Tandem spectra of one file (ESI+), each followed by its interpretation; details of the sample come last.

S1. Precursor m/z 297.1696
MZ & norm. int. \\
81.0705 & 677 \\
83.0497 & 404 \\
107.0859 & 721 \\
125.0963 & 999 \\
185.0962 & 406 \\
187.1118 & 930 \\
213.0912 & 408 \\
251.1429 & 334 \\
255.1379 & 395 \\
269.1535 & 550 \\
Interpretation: Composition C16H25O5+; not identified further. Estimated probability 0.99. Retention 8.4 min.
Peaks: m/z 213.0912 C14H13O2+ (loss of C2H12O3) | m/z 187.1118 C13H15O+ (loss of C3H10O4) | m/z 185.0962 C13H13O+ (loss of C3H12O4) | m/z 125.0963 C8H13O+ (loss of C8H12O4) | m/z 107.0859 C8H11+ (loss of C8H14O5) | m/z 83.0497 C5H7O+ | m/z 81.0705 C6H9+

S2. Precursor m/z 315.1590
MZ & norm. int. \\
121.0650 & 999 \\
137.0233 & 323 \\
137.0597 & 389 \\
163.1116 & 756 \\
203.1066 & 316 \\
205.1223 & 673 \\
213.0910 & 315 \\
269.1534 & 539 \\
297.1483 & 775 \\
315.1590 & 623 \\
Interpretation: Composition C19H23O4+; not identified further. Estimated probability 1.00. Retention 8.5 min.
Peaks: m/z 315.1590 C19H23O4+ precursor | m/z 297.1483 C19H21O3+ (loss of H2O) | m/z 269.1534 C18H21O2+ (loss of CH2O2) | m/z 213.0910 C14H13O2+ (loss of C5H10O2) | m/z 205.1223 C13H17O2+ (loss of C6H6O2) | m/z 203.1066 C13H15O2+ (loss of C6H8O2) | m/z 163.1116 C11H15O+ (loss of C8H8O3) | m/z 137.0597 C8H9O2+ (loss of C11H14O2) | m/z 137.0233 C7H5O3+ (loss of C12H18O) | m/z 121.0650 C8H9O+ (loss of C11H14O3)

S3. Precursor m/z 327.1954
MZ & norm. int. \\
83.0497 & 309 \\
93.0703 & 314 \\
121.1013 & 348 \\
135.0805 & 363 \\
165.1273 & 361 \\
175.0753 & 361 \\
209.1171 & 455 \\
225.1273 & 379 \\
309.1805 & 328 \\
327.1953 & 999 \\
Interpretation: Composition C21H27O3+; not identified further. Estimated probability 1.00. Retention 8.5 min.
Peaks: m/z 327.1953 C21H27O3+ precursor | m/z 225.1273 C16H17O+ (loss of C5H10O2) | m/z 209.1171 C12H17O3+ (loss of C9H10) | m/z 175.0753 C11H11O2+ (loss of C10H16O) | m/z 165.1273 C11H17O+ (loss of C10H10O2) | m/z 93.0703 C7H9+ | m/z 83.0497 C5H7O+

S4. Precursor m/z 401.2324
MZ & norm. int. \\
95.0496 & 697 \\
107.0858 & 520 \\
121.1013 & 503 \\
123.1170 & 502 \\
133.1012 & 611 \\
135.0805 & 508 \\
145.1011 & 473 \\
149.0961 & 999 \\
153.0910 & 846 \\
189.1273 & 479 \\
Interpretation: Composition C24H33O5+; not identified further. Estimated probability 1.00. Retention 8.5 min.
Peaks: m/z 189.1273 C13H17O+ | m/z 153.0910 C9H13O2+ | m/z 123.1170 C9H15+ | m/z 107.0858 C8H11+ | m/z 95.0496 C6H7O+

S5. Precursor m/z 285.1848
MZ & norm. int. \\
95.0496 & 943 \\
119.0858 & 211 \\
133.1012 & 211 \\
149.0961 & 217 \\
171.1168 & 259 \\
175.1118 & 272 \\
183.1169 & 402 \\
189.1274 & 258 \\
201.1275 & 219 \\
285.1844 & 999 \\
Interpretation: Composition C19H25O2+; not identified further. Estimated probability 1.00. Retention 8.5 min.
Peaks: m/z 285.1844 C19H25O2+ precursor | m/z 201.1275 C14H17O+ (loss of C5H8O) | m/z 189.1274 C13H17O+ (loss of C6H8O) | m/z 183.1169 C14H15+ (loss of C5H10O2) | m/z 175.1118 C12H15O+ (loss of C7H10O) | m/z 171.1168 C13H15+ (loss of C6H10O2) | m/z 119.0858 C9H11+ (loss of C10H14O2) | m/z 95.0496 C6H7O+ (loss of C13H18O)

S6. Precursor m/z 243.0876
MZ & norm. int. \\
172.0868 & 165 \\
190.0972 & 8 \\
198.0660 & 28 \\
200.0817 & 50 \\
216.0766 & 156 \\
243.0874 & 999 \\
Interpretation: [M+H]+ of lumichrome (C12H10N4O2); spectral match. Cc1cc2nc3[nH]c(=O)[nH]c(=O)c3nc2cc1C. Belongs to Pteridines and derivatives. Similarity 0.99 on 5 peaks. Retention 8.5 min.
Peaks: m/z 243.0874 C12H11N4O2+ precursor | m/z 216.0766 C11H10N3O2+ (loss of HCN) | m/z 200.0817 C11H10N3O+ (loss of HNCO) | m/z 198.0660 C11H8N3O+ (loss of CH3NO) | m/z 172.0868 C10H10N3+ (loss of C2HNO2)

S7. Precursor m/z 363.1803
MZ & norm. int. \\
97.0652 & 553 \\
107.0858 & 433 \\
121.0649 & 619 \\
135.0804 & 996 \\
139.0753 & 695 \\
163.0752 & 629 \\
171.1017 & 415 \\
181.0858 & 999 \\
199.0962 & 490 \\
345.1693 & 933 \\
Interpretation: Composition C20H27O6+; not identified further. Estimated probability 1.00. Retention 8.5 min.
Peaks: m/z 345.1693 C20H25O5+ (loss of H2O) | m/z 199.0962 C10H15O4+ (loss of C10H12O2) | m/z 181.0858 C10H13O3+ (loss of C10H14O3) | m/z 171.1017 C9H15O3+ (loss of C11H12O3) | m/z 163.0752 C10H11O2+ | m/z 139.0753 C8H11O2+ | m/z 121.0649 C8H9O+ | m/z 107.0858 C8H11+ | m/z 97.0652 C6H9O+

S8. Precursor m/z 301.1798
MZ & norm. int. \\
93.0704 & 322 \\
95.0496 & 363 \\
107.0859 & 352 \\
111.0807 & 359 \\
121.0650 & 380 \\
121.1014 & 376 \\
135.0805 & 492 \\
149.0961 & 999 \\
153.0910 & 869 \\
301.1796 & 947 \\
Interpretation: Composition C19H25O3+; not identified further. Estimated probability 1.00. Retention 8.5 min.
Peaks: m/z 301.1796 C19H25O3+ precursor | m/z 153.0910 C9H13O2+ (loss of C10H12O) | m/z 121.0650 C8H9O+ (loss of C11H16O2) | m/z 111.0807 C7H11O+ (loss of C12H14O2) | m/z 107.0859 C8H11+ (loss of C11H14O3) | m/z 95.0496 C6H7O+ | m/z 93.0704 C7H9+

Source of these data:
Species named by the depositors: Bacillariophyta
Acquired on: Q Exactive
Preparation in this study: Culture extracts concentrated by PPL solid-phase extraction; analysed on a Q Exactive LC-MS.
Extract: PPL solid-phase extraction
Project: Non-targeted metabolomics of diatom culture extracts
Tags: Diatom, Exometabolome, Environmental Metabolomics
